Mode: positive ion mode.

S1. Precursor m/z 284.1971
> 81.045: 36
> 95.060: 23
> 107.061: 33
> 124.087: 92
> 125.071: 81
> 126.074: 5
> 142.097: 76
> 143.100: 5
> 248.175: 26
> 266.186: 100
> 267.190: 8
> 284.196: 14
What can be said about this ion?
The ion is C14H26N3O3+. RT = 0.9 min.
Peak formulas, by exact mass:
- 284.196: C14H26N3O3+ (precursor)
- 266.186: C14H24N3O2+ (loss of H2O)
- 248.175: C14H22N3O+ (loss of 2 H2O)
- 142.097: C6H12N3O+ (loss of C8H14O2)
- 125.071: C6H9N2O+ (loss of C8H17NO2)
- 124.087: C6H10N3+ (loss of C8H16O3)
- 107.061: C6H7N2+ (loss of C8H19NO3)
- 95.060: C5H7N2+ (loss of C9H19NO3)
- 81.045: C4H5N2+

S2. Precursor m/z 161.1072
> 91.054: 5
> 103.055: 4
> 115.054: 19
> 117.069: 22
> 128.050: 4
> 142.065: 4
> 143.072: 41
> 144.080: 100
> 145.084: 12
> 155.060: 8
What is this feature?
The ion is C10H13N2+. Likely class: Indoles and derivatives. RT = 1.2 min.
Peak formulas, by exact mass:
- 144.080: C10H10N+ (loss of NH3)
- 143.072: C10H9N+•
- 117.069: C9H9+ (loss of CH4N2)
- 115.054: C9H7+ (loss of CH6N2)
- 91.054: C7H7+ (loss of C3H6N2)

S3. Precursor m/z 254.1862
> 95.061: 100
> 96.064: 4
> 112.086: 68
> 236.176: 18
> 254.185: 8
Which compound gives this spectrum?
Ion C13H24N3O2+, likely [M+H]+ of C13H23N3O2; structure open. Likely class: Fatty Acyls. RT = 1.2 min.
Peak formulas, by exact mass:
- 254.185: C13H24N3O2+ (precursor)
- 236.176: C13H22N3O+ (loss of H2O)
- 112.086: C5H10N3+ (loss of C8H14O2)
- 95.061: C5H7N2+ (loss of C8H17NO2)
Candidates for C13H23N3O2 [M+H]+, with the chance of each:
- CCCCCC(O)CC(=O)NCCc1cnc[nH]1 (in silico) (0.13)
- none of these (0.87)

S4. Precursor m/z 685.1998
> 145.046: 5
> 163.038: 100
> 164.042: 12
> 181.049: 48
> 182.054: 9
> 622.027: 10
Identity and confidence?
The ion is C30H37O18+. RT = 1.8 min.
Peak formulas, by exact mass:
- 181.049: C9H9O4+
- 163.038: C9H7O3+
Candidates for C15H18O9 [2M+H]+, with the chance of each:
- Caffeic acid hexoside, O=C(C=Cc1ccc(O)c(O)c1)OC1OC(CO)C(O)C(O)C1O (0.30)
- O=C(O)C=Cc1ccc(O)cc1OC1OC(CO)C(O)C(O)C1O (0.06)
- O=C(C=Cc1ccc(O)cc1O)OC1OC(CO)C(O)C(O)C1O (in silico) (0.04)
- none of these (0.60)

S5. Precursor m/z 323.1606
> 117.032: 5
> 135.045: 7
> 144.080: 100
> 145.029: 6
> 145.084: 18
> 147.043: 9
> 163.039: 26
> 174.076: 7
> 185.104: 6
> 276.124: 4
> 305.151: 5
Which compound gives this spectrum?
Ion C16H23N2O5+, likely [M+H]+ of C16H22N2O5; structure open. RT = 1.2 min.
Peak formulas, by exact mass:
- 174.076: C7H12NO4+ (loss of C9H11NO)
- 163.039: C9H7O3+ (loss of C7H16N2O2)
- 144.080: C10H10N+ (loss of C6H13NO5)
- 135.045: C8H7O2+ (loss of C8H16N2O3)
Candidates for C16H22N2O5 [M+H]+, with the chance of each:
- OCC1OC(O)C(NCCc2c[nH]c3ccccc23)C(O)C1O (in silico) (0.09)
- O=CC(NCCc1c[nH]c2ccccc12)C(O)C(O)C(O)CO (in silico) (0.03)
- OCC1OC(NCCc2c[nH]c3ccccc23)C(O)C(O)C1O (in silico) (0.03)
- none of these (0.85)

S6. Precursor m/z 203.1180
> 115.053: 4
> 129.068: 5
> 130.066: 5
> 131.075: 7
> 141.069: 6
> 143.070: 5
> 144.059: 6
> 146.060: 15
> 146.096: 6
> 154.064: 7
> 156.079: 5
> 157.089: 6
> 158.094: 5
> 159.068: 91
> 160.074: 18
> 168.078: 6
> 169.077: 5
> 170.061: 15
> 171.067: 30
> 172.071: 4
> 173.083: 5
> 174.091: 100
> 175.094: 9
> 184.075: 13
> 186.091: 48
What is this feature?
Ion C12H15N2O+, likely [M+H]+ of C12H14N2O; structure open. RT = 0.5 min.
Peak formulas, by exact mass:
- 186.091: C12H12NO+ (loss of NH3)
- 174.091: C11H12NO+ (loss of CH3N)
- 171.067: C11H9NO+•
- 169.077: C11H9N2+ (loss of CH6O)
- 159.068: C10H9NO+•
- 146.096: C10H12N+ (loss of C2H3NO)
- 146.060: C9H8NO+ (loss of C3H7N)
- 130.066: C9H8N+ (loss of C3H7NO)
- 115.053: C9H7+ (loss of C3H8N2O)
Candidates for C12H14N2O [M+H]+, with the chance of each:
- 1-methyl-2,3,4,9-tetrahydro-1H-pyrido[3,4-b]indol-6-ol, CC1NCCc2c1[nH]c1ccc(O)cc21 (0.24)
- Tetrahydroharmol, CC1NCCc2c1[nH]c1cc(O)ccc21 (0.13)
- 1,2,3,4,5,6-hexahydroazepino[4,5-b]indol-10-ol, Oc1cccc2[nH]c3c(c12)CCNCC3 (0.03)
- none of these (0.60)

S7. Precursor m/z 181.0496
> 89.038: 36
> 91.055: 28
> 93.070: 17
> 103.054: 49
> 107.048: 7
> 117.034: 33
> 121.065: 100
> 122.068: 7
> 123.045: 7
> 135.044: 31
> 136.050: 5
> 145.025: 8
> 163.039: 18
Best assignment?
The ion is C9H9O4+. RT = 1.7 min.
Peak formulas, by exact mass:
- 163.039: C9H7O3+ (loss of H2O)
- 135.044: C8H7O2+ (loss of CH2O2)
- 123.045: C7H7O2+ (loss of C2H2O2)
- 117.034: C8H5O+ (loss of CH2O2 + H2O)
- 107.048: C7H7O+ (loss of C2H2O3)
- 103.054: C8H7+ (loss of CH2O4)
- 93.070: C7H9+ (loss of C2O4)
- 89.038: C7H5+ (loss of C2H4O4)

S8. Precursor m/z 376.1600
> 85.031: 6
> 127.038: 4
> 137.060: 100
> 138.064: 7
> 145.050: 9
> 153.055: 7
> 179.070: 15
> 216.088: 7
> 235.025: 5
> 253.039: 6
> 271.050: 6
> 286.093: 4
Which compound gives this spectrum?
Ion C16H26NO9+, likely [M+NH4]+ of C16H22O9; structure open. RT = 2.4 min.
Peak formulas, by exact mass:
- 286.093: C12H16NO7+ (loss of C4H10O2)
- 179.070: C10H11O3+ (loss of C6H15NO6)
- 153.055: C8H9O3+
- 145.050: C6H9O4+
- 137.060: C8H9O2+
- 127.038: C6H7O3+

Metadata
Source given for the study: food metagenome
Instrument: maXis
Extract: ethanol
Method: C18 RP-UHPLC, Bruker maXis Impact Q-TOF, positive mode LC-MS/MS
Material: food and beverage
Title: Global Foodomics dataset 3500
Keywords: food
